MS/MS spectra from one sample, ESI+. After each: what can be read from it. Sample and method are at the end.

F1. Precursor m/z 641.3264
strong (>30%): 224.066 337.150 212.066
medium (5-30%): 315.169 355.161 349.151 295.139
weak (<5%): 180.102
No confident match or formula. Elutes at 264 s.

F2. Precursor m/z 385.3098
strong (>30%): 385.309 [C26H41O2+ (precursor)]
medium (5-30%): 81.070 [C6H9+] 95.086 [C7H11+] 135.117 [C10H15+] 129.091 [C7H13O2+] 145.101 [C11H13+] 161.133 [C12H17+] 107.086 [C8H11+] 133.101 [C10H13+] 349.290 [C26H37+ (loss of 2 H2O)] 253.195 [C19H25+ (loss of C7H16O2)] 121.101 [C9H13+] 213.164 [C16H21+ (loss of C10H20O2)] 367.299 [C26H39O+ (loss of H2O)] 119.086 [C9H11+] 105.070 [C8H9+] 185.133 [C14H17+] 159.117 [C12H15+] 147.117 [C11H15+] 215.180 [C16H23+ (loss of C10H18O2)] 109.101 [C8H13+] 323.274 [C24H35+ (loss of C2H6O2)]
Composition C26H41O2+; not identified further. Class: Steroids and steroid derivatives. Elutes at 248 s.

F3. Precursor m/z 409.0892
strong (>30%): 409.090 [C20H18NaO8+ (precursor)] 271.058 [C13H12NaO5+ (loss of C7H6O3)]
medium (5-30%): 356.301 396.993
weak (<5%): 60.050
Composition C20H18NaO8+; not identified further. Elutes at 257 s.
Possible structures for C20H18O8 [M+Na]+ (probability): 22% c1cc2c(cc1OC1OCC3C(Oc4ccc5c(c4)OCO5)OCC13)OCO2 | 78% something else

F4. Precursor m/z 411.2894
strong (>30%): 393.279 [C27H37O2+ (loss of H2O)] 257.154 [C17H21O2+ (loss of C10H18O)] 107.085 [C8H11+] 95.086 [C7H11+] 283.169 [C19H23O2+ (loss of C8H16O)] 145.102 [C11H13+] 271.169 [C18H23O2+ (loss of C9H16O)] 375.270 161.132 [C12H17+] 351.249 157.101 [C12H13+]
medium (5-30%): 109.101 [C8H13+] 147.117 [C11H15+] 159.117 [C12H15+] 252.834 135.117 [C10H15+] 133.101 [C10H13+] 58.004 69.070 [C5H9+]
Composition C27H39O3+; not identified further. Elutes at 245 s.

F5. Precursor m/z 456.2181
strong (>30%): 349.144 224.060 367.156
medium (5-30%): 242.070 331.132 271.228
No annotation. Elutes at 267 s.

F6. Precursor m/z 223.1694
strong (>30%): 81.070 [C6H9+ (loss of C8H14O2)] 95.086 [C7H11+ (loss of C7H12O2)] 109.101 [C8H13+ (loss of C6H10O2)] 223.169 [C14H23O2+ (precursor)] 107.086 [C8H11+ (loss of C6H12O2)] 199.996 187.148 [C14H19+ (loss of 2 H2O)]
medium (5-30%): 176.981 163.148 [C12H19+ (loss of C2H4O2)] 161.133 [C12H17+ (loss of C2H6O2)] 93.070 [C7H9+ (loss of C7H14O2)] 67.055 [C5H7+ (loss of C9H16O2)] 145.102 [C11H13+ (loss of C3H10O2)] 121.101 [C9H13+ (loss of C5H10O2)] 205.159 [C14H21O+ (loss of H2O)] 131.085 85.065 [C5H9O+ (loss of C9H14O)] 159.117 [C12H15+ (loss of C2H8O2)] 177.163 [C13H21+ (loss of CH2O2)] 105.070 [C8H9+ (loss of C6H14O2)] 135.081 [C9H11O+ (loss of C5H12O)] 123.081 [C8H11O+ (loss of C6H12O)]
Composition C14H23O2+; not identified further. Elutes at 263 s.

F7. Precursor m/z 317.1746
strong (>30%): 317.175 [C19H25O4+ (precursor)] 179.071 [C10H11O3+ (loss of C9H14O)]
medium (5-30%): 87.044 [C4H7O2+] 219.102 [C13H15O3+ (loss of C6H10O)] 109.101 [C8H13+] 133.065 [C9H9O+ (loss of C10H16O3)] 257.268 81.070 [C6H9+] 67.054 [C5H7+] 256.264 299.164 [C19H23O3+ (loss of H2O)] 123.116 [C9H15+ (loss of C10H10O4)] 162.068 205.160 [C14H21O+ (loss of C5H4O3)] 175.111 [C12H15O+ (loss of C7H10O3)] 95.049 [C6H7O+]
weak (<5%): 119.086 [C9H11+ (loss of C10H14O4)] 197.066 95.086 [C7H11+] 93.070 [C7H9+] 69.070 [C5H9+] 103.944
C19H25O4+; most likely C19H24O4 as [M+H]+. No structure assigned. Elutes at 273 s.

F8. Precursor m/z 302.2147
strong (>30%): 165.164 [C12H21+ (loss of C4H11NO2S)] 189.164 [C14H21+ (loss of C2H11NO2S)] 95.085 [C7H11+] 81.070 [C6H9+] 109.101 [C8H13+ (loss of C8H19NO2S)] 207.174 [C14H23O+ (loss of C2H9NOS)]
medium (5-30%): 83.086 [C6H11+] 133.101 [C10H13+ (loss of C6H19NO2S)] 69.070 [C5H9+] 285.189 [C16H29O2S+ (loss of NH3)] 123.117 [C9H15+ (loss of C7H17NO2S)] 67.055 [C5H7+] 97.101 [C7H13+] 137.096 [C9H13O+ (loss of C7H19NOS)] 121.101 [C9H13+ (loss of C7H19NO2S)] 302.217 [C16H32NO2S+ (precursor)] 147.117 [C11H15+ (loss of C5H17NO2S)] 107.086 [C8H11+ (loss of C8H21NO2S)] 161.132 [C12H17+ (loss of C4H15NO2S)] 105.070 [C8H9+ (loss of C8H23NO2S)] 123.081 [C8H11O+ (loss of C8H21NOS)] 55.055 [C4H7+]
Best ion formula, uncertain: C16H32NO2S+. Elutes at 263 s.

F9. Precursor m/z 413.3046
strong (>30%): 413.307 [C27H41O3+ (precursor)] 395.294 [C27H39O2+ (loss of H2O)]
medium (5-30%): 95.086 [C7H11+] 147.117 [C11H15+] 121.102 [C9H13+] 291.992 109.101 [C8H13+] 119.085 [C9H11+] 159.117 [C12H15+] 187.149 [C14H19+] 173.133 [C13H17+] 133.101 [C10H13+] 185.133 [C14H17+] 107.086 [C8H11+] 171.117 [C13H15+] 81.070 [C6H9+] 135.117 [C10H15+] 161.133 [C12H17+] 273.186 93.070 [C7H9+] 285.187 149.133 [C11H17+]
Level 3: related to the [M+H-H2O]+ ion of 9-acetyl-17-hydroxy-10,14-dimethyl-20-oxahexacyclo[11.9.0.0<2,10>.0<4,9>.0<14, 19>.0<19,21>]docosane, CC(=O)C12CCCCC1CC1C3CC4OC45CC(O)CCC5(C)C3CCC12C, with +C2H4O (+44.0262 Da). Ion formula C27H41O3+. The link is tentative. Elutes at 237 s.

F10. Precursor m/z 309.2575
strong (>30%): 309.258 [C23H33+ (precursor)]
medium (5-30%): 145.102 [C11H13+ (loss of C12H20)] 199.148 [C15H19+ (loss of C8H14)] 107.085 [C8H11+] 215.180 [C16H23+ (loss of C7H10)] 161.133 [C12H17+ (loss of C11H16)] 149.133 [C11H17+ (loss of C12H16)] 147.117 [C11H15+ (loss of C12H18)] 213.164 [C16H21+ (loss of C7H12)] 201.164 [C15H21+ (loss of C8H12)] 185.133 [C14H17+ (loss of C9H16)] 95.086 [C7H11+] 159.117 [C12H15+ (loss of C11H18)] 133.101 [C10H13+ (loss of C13H20)]
weak (<5%): 93.070 [C7H9+] 119.086 [C9H11+ (loss of C14H22)] 109.101 [C8H13+] 227.180 [C17H23+ (loss of C6H10)] 121.101 [C9H13+ (loss of C14H20)] 175.148 [C13H19+ (loss of C10H14)] 105.070 [C8H9+] 81.070 [C6H9+]
Composition C23H33+; not identified further. This ion alone may not settle the call. Elutes at 271 s.

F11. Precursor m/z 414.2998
strong (>30%): 414.305 [C26H40NO3+ (precursor)] 76.040 [C2H6NO2+] 321.258 [C24H33+ (loss of C2H7NO3)] 339.268 [C24H35O+ (loss of C2H5NO2)] 201.164 [C15H21+] 215.180 [C16H23+ (loss of C10H17NO3)]
medium (5-30%): 161.133 [C12H17+] 158.081 [C7H12NO3+] 133.101 [C10H13+] 107.086 [C8H11+] 81.070 [C6H9+] 119.085 [C9H11+] 147.117 [C11H15+] 175.148 [C13H19+] 149.133 [C11H17+] 189.164 [C14H21+] 95.086 [C7H11+] 177.128 [C12H17O+] 199.148 [C15H19+] 121.101 [C9H13+] 105.070 [C8H9+] 135.117 [C10H15+]
Glycoursodeoxycholic acid, C26H43NO5, [M+H-2H2O]+, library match (level 2). SMILES CC(CCC(=O)NCC(=O)O)C1CCC2C3C(O)CC4CC(O)CCC4(C)C3CCC12C Stereochemistry is not determined. Elutes at 258 s.

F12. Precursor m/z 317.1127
strong (>30%): 162.091 [C10H12NO+ (loss of C6H5NO4)] 299.103 [C16H15N2O4+ (loss of H2O)] 317.113 [C16H17N2O5+ (precursor)] 180.102 [C10H14NO2+ (loss of C6H3NO3)] 138.018 [C6H4NO3+ (loss of C10H13NO2)]
medium (5-30%): 206.081 [C11H12NO3+ (loss of C5H5NO2)] 234.045 257.165 83.086 [C6H11+] 126.092 [C7H12NO+ (loss of C9H5NO4)]
weak (<5%): 271.107 [C15H15N2O3+ (loss of CH2O2)] 171.045
Formula only (level 4): C16H16N2O5, [M+H]+. Elutes at 248 s.

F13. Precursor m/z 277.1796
strong (>30%): 137.060 [C8H9O2+ (loss of C9H16O)]
medium (5-30%): 121.101 [C9H13+ (loss of C8H12O3)] 135.117 [C10H15+ (loss of C7H10O3)] 93.070 [C7H9+ (loss of C10H16O3)] 277.180 [C17H25O3+ (precursor)] 111.044 [C6H7O2+ (loss of C11H18O)] 81.070 [C6H9+ (loss of C11H16O3)] 230.957 107.085 [C8H11+ (loss of C9H14O3)] 95.086 [C7H11+ (loss of C10H14O3)] 67.055 [C5H7+] 147.117 [C11H15+ (loss of C6H10O3)] 161.097 [C11H13O+ (loss of C6H12O2)] 231.174 [C16H23O+ (loss of CH2O2)] 79.054 [C6H7+ (loss of C11H18O3)] 69.070 [C5H9+] 149.133 [C11H17+ (loss of C6H8O3)] 212.947
weak (<5%): 203.181 84.960 109.065 [C7H9O+ (loss of C10H16O2)] 83.086 [C6H11+ (loss of C11H14O3)]
Composition C17H25O3+; not identified further. Elutes at 260 s.

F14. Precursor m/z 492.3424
strong (>30%): 492.343 [C27H46N3O5+ (precursor)] 110.071 [C5H8N3+]
medium (5-30%): 156.077 [C6H10N3O2+] 446.334 432.324 419.954 394.407 95.061 [C5H7N2+] 101.931 61.931
Composition C27H46N3O5+; not identified further. Elutes at 247 s.

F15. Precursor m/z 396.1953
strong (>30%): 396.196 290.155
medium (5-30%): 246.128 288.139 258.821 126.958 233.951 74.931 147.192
No annotation. Elutes at 249 s.

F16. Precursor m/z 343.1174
strong (>30%): 283.097 [C17H15O4+ (loss of C2H4O2)] 343.117 [C19H19O6+ (precursor)]
medium (5-30%): 325.108 [C19H17O5+ (loss of H2O)] 297.111 [C18H17O4+ (loss of CH2O2)] 315.125 324.236 255.104 78.023 254.071
Composition C19H19O6+; not identified further. Elutes at 243 s.

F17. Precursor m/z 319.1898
strong (>30%): 165.091 [C10H13O2+ (loss of C9H14O2)] 301.181 [C19H25O3+ (loss of H2O)]
medium (5-30%): 283.169 [C19H23O2+ (loss of 2 H2O)] 203.107 [C13H15O2+ (loss of C6H12O2)] 194.118 177.092 [C11H13O2+ (loss of C8H14O2)] 149.096 [C10H13O+ (loss of C9H14O3)] 206.929 319.191 [C19H27O4+ (precursor)] 224.940 147.116 [C11H15+ (loss of C8H12O4)] 109.101 [C8H13+] 97.101 [C7H13+] 255.173 93.070 [C7H9+] 137.096 [C9H13O+ (loss of C10H14O3)] 212.996 175.111 [C12H15O+ (loss of C7H12O3)] 81.070 [C6H9+] 125.096 [C8H13O+ (loss of C11H14O3)]
weak (<5%): 67.055 [C5H7+] 90.976
Composition C19H27O4+; not identified further. Elutes at 257 s.

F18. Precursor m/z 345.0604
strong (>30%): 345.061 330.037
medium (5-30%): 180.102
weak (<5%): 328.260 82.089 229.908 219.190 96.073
Unknown. Elutes at 239 s.

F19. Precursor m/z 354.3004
strong (>30%): 236.237 [C16H30N+ (loss of C5H10O3)]
medium (5-30%): 95.086 [C7H11+] 81.070 [C6H9+] 67.055 [C5H7+] 135.117 [C10H15+] 121.101 [C9H13+] 186.064 149.133 [C11H17+]
weak (<5%): 93.070 [C7H9+] 107.086 [C8H11+] 69.070 [C5H9+] 123.117 [C9H15+] 219.211 [C16H27+ (loss of C5H13NO3)]
C21H40NO3+; most likely C21H39NO3 as [M+H]+. No structure assigned. Elutes at 263 s.

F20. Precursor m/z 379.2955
strong (>30%): 361.285 [C22H37N2O2+ (loss of H2O)] 344.258 [C22H34NO2+ (loss of H2O + NH3)] 72.081 [C4H10N+]
medium (5-30%): 379.295 [C22H39N2O3+ (precursor)] 81.070 [C6H9+] 147.080 [C10H11O+] 290.212 [C18H28NO2+ (loss of C4H11NO)] 273.185 245.190 [C17H25O+ (loss of C5H14N2O2)] 67.055 [C5H7+] 163.075 [C10H11O2+] 175.076 [C11H11O2+] 151.075 [C9H11O2+] 109.101 [C8H13+] 255.175 194.117 [C11H16NO2+ (loss of C11H23NO)] 123.117 [C9H15+]
weak (<5%): 69.070 [C5H9+] 70.066 [C4H8N+] 171.117 [C13H15+] 203.107 [C13H15O2+ (loss of C9H24N2O)]
C22H39N2O3+; most likely C22H38N2O3 as [M+H]+. No structure assigned. Elutes at 235 s.

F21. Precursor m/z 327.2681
strong (>30%): 327.268 [C23H35O+ (precursor)] 161.133 [C12H17+ (loss of C11H18O)] 309.258 [C23H33+ (loss of H2O)]
medium (5-30%): 147.117 [C11H15+ (loss of C12H20O)] 215.180 [C16H23+ (loss of C7H12O)] 201.164 [C15H21+ (loss of C8H14O)] 149.133 [C11H17+ (loss of C12H18O)] 175.148 [C13H19+ (loss of C10H16O)] 107.086 [C8H11+] 199.148 [C15H19+ (loss of C8H16O)] 159.117 [C12H15+ (loss of C11H20O)] 119.086 [C9H11+] 121.101 [C9H13+] 105.070 [C8H9+] 163.148 [C12H19+ (loss of C11H16O)] 133.101 [C10H13+ (loss of C13H22O)] 145.101 [C11H13+ (loss of C12H22O)] 213.164 [C16H21+ (loss of C7H14O)] 227.179 [C17H23+ (loss of C6H12O)] 95.086 [C7H11+] 109.101 [C8H13+]
weak (<5%): 81.070 [C6H9+]
Composition C23H35O+; not identified further. Elutes at 270 s.

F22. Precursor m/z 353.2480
strong (>30%): 353.249 [C24H33O2+ (precursor)] 271.170 [C18H23O2+ (loss of C6H10)] 235.148 [C18H19+ (loss of C6H14O2)] 335.238 [C24H31O+ (loss of H2O)] 253.159 [C18H21O+ (loss of C6H12O)]
medium (5-30%): 317.227 [C24H29+ (loss of 2 H2O)] 297.185 [C20H25O2+ (loss of C4H8)] 245.153 [C16H21O2+ (loss of C8H12)] 143.086 [C11H11+] 95.086 [C7H11+] 285.183 225.164 [C17H21+ (loss of C7H12O2)] 209.133 [C16H17+ (loss of C8H16O2)] 145.102 [C11H13+] 83.086 [C6H11+] 81.070 [C6H9+] 197.131 93.070 [C7H9+] 311.202 [C21H27O2+ (loss of C3H6)] 179.843 193.101 [C15H13+ (loss of C9H20O2)] 69.070 [C5H9+]
Composition C24H33O2+; not identified further. Elutes at 239 s.

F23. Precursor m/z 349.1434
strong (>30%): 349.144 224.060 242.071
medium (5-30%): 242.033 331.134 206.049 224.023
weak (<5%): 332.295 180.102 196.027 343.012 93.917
Unknown. Elutes at 265 s.

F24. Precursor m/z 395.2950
strong (>30%): 395.295 [C27H39O2+ (precursor)]
medium (5-30%): 95.086 [C7H11+] 159.117 [C12H15+] 377.285 [C27H37O+ (loss of H2O)] 185.133 [C14H17+] 145.102 [C11H13+] 249.165 [C19H21+ (loss of C8H18O2)] 109.101 [C8H13+] 119.086 [C9H11+] 121.101 [C9H13+] 173.133 [C13H17+] 187.148 [C14H19+] 285.185 [C19H25O2+ (loss of C8H14)] 171.116 [C13H15+] 199.149 [C15H19+ (loss of C12H20O2)] 81.070 [C6H9+] 107.085 [C8H11+] 155.085 [C12H11+] 161.132 [C12H17+] 201.163 [C15H21+ (loss of C12H18O2)] 213.164 [C16H21+ (loss of C11H18O2)] 239.180 [C18H23+ (loss of C9H16O2)]
Best ion formula, uncertain: C27H39O2+. Elutes at 238 s.

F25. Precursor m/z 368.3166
strong (>30%): 250.253 [C17H32N+ (loss of C5H10O3)]
medium (5-30%): 350.307 [C22H40NO2+ (loss of H2O)] 368.317 [C22H42NO3+ (precursor)] 74.060 [C3H8NO+] 95.086 [C7H11+] 232.943
weak (<5%): 248.022 358.419 230.796 183.812 67.055 [C5H7+]
Composition C22H42NO3+; not identified further. Elutes at 269 s.

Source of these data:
Organism: Homo sapiens
Instrument: Q Exactive
Time: day 0 of diet
Clinical group: rheumatoid arthritis
Treatment: Rox diet
Material: feces
Study: Pilot Data - Human Rheumatoid arthritis
Keywords: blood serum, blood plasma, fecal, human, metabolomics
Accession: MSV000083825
